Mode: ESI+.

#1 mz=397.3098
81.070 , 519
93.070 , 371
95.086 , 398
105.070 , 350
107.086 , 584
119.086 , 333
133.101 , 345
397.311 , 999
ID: Assigned ions: 107.086 C8H11+, 95.086 C7H11+, 81.070 C6H9+. Composition C27H41O2+; not identified further. (p = 0.99).

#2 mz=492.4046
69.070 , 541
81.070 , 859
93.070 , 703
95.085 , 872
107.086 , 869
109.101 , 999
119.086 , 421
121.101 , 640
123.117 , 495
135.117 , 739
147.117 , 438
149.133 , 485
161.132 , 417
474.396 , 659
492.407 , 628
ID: Main product ions: 135.117 C10H15+, 109.101 C8H13+, 107.086 C8H11+, 95.085 C7H11+, 93.070 C7H9+, 81.070 C6H9+. Likely formula C30H50O4 ([M+NH4]+, ion C30H54NO4+). (p = 0.90).

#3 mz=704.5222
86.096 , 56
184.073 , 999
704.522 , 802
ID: Fragments: 184.073 C5H15NO4P+, 86.096 C5H12N+. Likely formula C38H74NO8P ([M+H]+, ion C38H75NO8P+). Likely class: Glycerophospholipids. (p = 0.97).

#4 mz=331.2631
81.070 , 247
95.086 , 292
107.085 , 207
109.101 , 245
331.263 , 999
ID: Peaks explained: 109.101 C8H13+, 107.085 C8H11+, 95.086 C7H11+, 81.070 C6H9+. Composition C22H35O2+; not identified further. (p = 1.00).
Ranked candidates for C22H34O2 [M+H]+: 7% CC12CCC(O)CC1CCC1C2CCC23C(CCC4OC42)CCC13; 5% CC=C1CCC2C3CC4OCC5(CCC(C)(O)CC45)C3CCC12C; 88% not listed

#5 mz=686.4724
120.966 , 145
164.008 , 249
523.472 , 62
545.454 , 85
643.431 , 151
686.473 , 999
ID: Fragment formulas: 643.431 C33H65NaO8P+, 545.454 C33H62NaO4+, 523.472 C33H63O4+, 164.008 C2H8NNaO4P+. Likely formula C35H70NO8P ([M+Na]+, ion C35H70NNaO8P+). (p = 0.94).

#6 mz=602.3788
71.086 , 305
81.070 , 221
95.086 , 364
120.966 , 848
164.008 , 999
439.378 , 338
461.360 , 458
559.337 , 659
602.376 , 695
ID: Main product ions: 559.337 C27H53NaO8P+, 461.360 C27H50NaO4+, 439.378 C27H51O4+, 164.008 C2H8NNaO4P+, 95.086 C7H11+, 71.086 C5H11+. Lipid PE 24:0 (C29H58NO8P, [M+Na]+); chains and positions are not fixed. (p = 0.94).

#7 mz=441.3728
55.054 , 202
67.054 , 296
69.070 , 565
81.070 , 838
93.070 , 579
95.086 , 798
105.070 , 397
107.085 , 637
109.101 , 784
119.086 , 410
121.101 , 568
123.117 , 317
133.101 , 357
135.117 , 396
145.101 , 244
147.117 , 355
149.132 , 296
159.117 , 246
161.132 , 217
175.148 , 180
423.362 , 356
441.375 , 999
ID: Assigned ions: 121.101 C9H13+, 109.101 C8H13+, 107.085 C8H11+, 95.086 C7H11+, 93.070 C7H9+, 81.070 C6H9+. Composition C30H49O2+; not identified further. (p = 1.00).

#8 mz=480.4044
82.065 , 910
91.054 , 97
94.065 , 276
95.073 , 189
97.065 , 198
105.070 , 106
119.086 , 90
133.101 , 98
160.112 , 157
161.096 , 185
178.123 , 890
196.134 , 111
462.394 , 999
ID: Fragment formulas: 462.394 C29H52NO3+, 178.123 C11H16NO+, 94.065 C6H8N+, 82.065 C5H8N+. Composition C29H54NO4+; not identified further. (p = 0.93).

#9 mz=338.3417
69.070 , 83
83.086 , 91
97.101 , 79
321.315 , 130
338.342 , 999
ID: Fragment formulas: 321.315 C22H41O+, 83.086 C6H11+. Composition C22H44NO+; not identified further. (p = 1.00).

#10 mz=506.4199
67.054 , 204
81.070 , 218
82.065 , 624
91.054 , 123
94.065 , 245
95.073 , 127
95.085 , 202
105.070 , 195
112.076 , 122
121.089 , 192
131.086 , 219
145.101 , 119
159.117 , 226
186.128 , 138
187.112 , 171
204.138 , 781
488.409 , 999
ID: Fragments: 488.409 C31H54NO3+, 204.138 C13H18NO+, 94.065 C6H8N+, 82.065 C5H8N+. Ion formula probably C31H56NO4+. (p = 0.88).

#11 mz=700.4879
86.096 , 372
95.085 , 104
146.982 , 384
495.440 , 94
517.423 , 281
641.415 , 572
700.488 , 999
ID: Peaks explained: 641.415 C33H63NaO8P+, 146.982 C2H5NaO4P+. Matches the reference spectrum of PC 28:0: C36H72NO8P, ion [M+Na]+. Only the total of carbons and double bonds is known.

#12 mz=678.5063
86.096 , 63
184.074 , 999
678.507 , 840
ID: Peaks explained: 184.074 C5H15NO4P+, 86.096 C5H12N+. Likely formula C36H72NO8P ([M+H]+, ion C36H73NO8P+). (p = 1.00).
